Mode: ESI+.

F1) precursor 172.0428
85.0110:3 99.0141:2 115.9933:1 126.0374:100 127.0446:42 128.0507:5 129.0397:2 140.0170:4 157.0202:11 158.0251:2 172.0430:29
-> Ion C7H10NO2S+, likely [M+H]+ of C7H9NO2S; structure open. RT 1.4 min.
Peaks: m/z 172.0430 C7H10NO2S+ precursor | m/z 157.0202 C6H7NO2S+• | m/z 126.0374 C6H8NS+ (CH2O2 lost)

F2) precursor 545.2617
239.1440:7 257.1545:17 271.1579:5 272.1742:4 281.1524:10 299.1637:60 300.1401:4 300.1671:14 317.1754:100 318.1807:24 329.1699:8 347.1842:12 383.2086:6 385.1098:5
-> Ion C26H41O12+, likely [M+H]+ of C26H40O12; structure open. RT 1.9 min.
Peaks: m/z 317.1754 C19H25O4+ | m/z 257.1545 C17H21O2+ | m/z 239.1440 C17H19O+

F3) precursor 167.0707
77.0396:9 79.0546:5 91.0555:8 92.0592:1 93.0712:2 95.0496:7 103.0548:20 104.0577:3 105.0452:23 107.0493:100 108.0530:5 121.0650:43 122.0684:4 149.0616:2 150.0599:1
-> Ion C9H11O3+, likely [M+H]+ of C9H10O3; structure open. RT 3.1 min.
Peaks: m/z 121.0650 C8H9O+ (CH2O2 lost) | m/z 107.0493 C7H7O+ (C2H4O2 lost) | m/z 103.0548 C8H7+ (CH2O2 + H2O lost) | m/z 95.0496 C6H7O+ (C3H4O2 lost) | m/z 79.0546 C6H7+ (C3H4O3 lost) | m/z 77.0396 C6H5+ (C3H6O3 lost)
Candidates for C9H10O3 [M+H]+, with the chance of each: 3-(4-hydroxyphenyl)propionic acid, O=C(O)CCc1ccc(O)cc1, p=15% | 3-(2-hydroxyphenyl)propanoate, O=C(O)CCc1ccccc1O, p=14% | methyl 4-hydroxyphenylacetate, COC(=O)Cc1ccc(O)cc1, p=3% | something else, p=68%

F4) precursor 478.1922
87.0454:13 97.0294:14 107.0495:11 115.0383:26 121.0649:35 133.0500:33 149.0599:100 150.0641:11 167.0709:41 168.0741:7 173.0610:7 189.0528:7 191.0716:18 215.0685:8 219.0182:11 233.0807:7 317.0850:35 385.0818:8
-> Ion C20H32NO12+, likely [M+NH4]+ of C20H28O12; structure open. RT 3.3 min.
Peaks: m/z 233.0807 C13H13O4+ | m/z 191.0716 C11H11O3+ | m/z 167.0709 C9H11O3+ | m/z 149.0599 C9H9O2+ | m/z 133.0500 C5H9O4+ | m/z 121.0649 C8H9O+ | m/z 115.0383 C5H7O3+ | m/z 107.0495 C7H7O+ | m/z 97.0294 C5H5O2+
Candidates for C20H28O12 [M+NH4]+, with the chance of each: O=C(O)CCc1ccccc1OC1OC(COC2OCC(O)(CO)C2O)C(O)C(O)C1O, p=12% | something else, p=88%

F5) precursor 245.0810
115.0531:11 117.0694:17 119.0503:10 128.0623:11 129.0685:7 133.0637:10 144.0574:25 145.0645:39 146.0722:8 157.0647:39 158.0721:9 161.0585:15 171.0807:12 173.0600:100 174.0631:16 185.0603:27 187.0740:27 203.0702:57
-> Ion formula C14H13O4+; adduct and structure open. RT 3.3 min.
Peaks: m/z 203.0702 C12H11O3+ (C2H2O lost) | m/z 185.0603 C12H9O2+ (C2H4O2 lost) | m/z 173.0600 C11H9O2+ (C3H4O2 lost) | m/z 171.0807 C12H11O+ (C2H2O3 lost) | m/z 157.0647 C11H9O+ (C3H4O3 lost) | m/z 145.0645 C10H9O+ (C4H4O3 lost) | m/z 144.0574 C10H8O+• | m/z 128.0623 C10H8+• | m/z 119.0503 C8H7O+ (C6H6O3 lost) | m/z 117.0694 C9H9+ (C5H4O4 lost)

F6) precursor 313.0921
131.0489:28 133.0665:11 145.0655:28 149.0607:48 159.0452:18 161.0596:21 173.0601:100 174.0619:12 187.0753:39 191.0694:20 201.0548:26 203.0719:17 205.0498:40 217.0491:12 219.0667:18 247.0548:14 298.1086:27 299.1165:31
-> Ion formula C14H17O8+; adduct and structure open. RT 3.4 min.
Peaks: m/z 217.0491 C12H9O4+ (C2H8O4 lost) | m/z 205.0498 C11H9O4+ (C3H8O4 lost) | m/z 201.0548 C12H9O3+ (C2H8O5 lost) | m/z 187.0753 C12H11O2+ (C2H6O6 lost) | m/z 173.0601 C11H9O2+ (C3H8O6 lost) | m/z 161.0596 C10H9O2+ (C4H8O6 lost) | m/z 159.0452 C10H7O2+ (C4H10O6 lost) | m/z 149.0607 C9H9O2+ (C5H8O6 lost) | m/z 145.0655 C10H9O+ (C4H8O7 lost) | m/z 131.0489 C9H7O+ (C5H10O7 lost)

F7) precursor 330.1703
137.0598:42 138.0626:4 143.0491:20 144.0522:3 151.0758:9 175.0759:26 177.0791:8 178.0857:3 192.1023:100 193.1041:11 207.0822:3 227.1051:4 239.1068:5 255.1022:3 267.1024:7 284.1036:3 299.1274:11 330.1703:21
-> [M+H]+, C19H23NO4, COc1ccc(CC2c3cc(O)c(OC)cc3CCN2C)cc1O, Reticuline [level 2]. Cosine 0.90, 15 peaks. RT 3.4 min.
Peaks: m/z 330.1703 C19H24NO4+ precursor | m/z 299.1274 C18H19O4+ (CH5N lost) | m/z 267.1024 C17H15O3+ (C2H9NO lost) | m/z 255.1022 C16H15O3+ (C3H9NO lost) | m/z 239.1068 C16H15O2+ (C3H9NO2 lost) | m/z 192.1023 C11H14NO2+ (C8H10O2 lost) | m/z 178.0857 C10H12NO2+ (C9H12O2 lost) | m/z 175.0759 C11H11O2+ (C8H13NO2 lost) | m/z 151.0758 C9H11O2+ (C10H13NO2 lost) | m/z 143.0491 C10H7O+ (C9H17NO3 lost) | m/z 137.0598 C8H9O2+ (C11H15NO2 lost)

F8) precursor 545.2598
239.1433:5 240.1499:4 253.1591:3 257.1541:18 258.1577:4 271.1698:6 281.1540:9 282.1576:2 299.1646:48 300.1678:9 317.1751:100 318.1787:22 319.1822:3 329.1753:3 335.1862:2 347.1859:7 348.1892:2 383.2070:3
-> Ion C26H41O12+, likely [M+H]+ of C26H40O12; structure open. RT 3.4 min.
Peaks: m/z 347.1859 C20H27O5+ (C6H14O7 lost) | m/z 317.1751 C19H25O4+ | m/z 299.1646 C19H23O3+ | m/z 281.1540 C19H21O2+ | m/z 271.1698 C18H23O2+ | m/z 257.1541 C17H21O2+ | m/z 239.1433 C17H19O+

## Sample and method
Source given for the study: food metagenome
Mass spectrometer: maXis
This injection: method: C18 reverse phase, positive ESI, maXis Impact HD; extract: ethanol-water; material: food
Title: GFOP - Food - Plate1-26;28
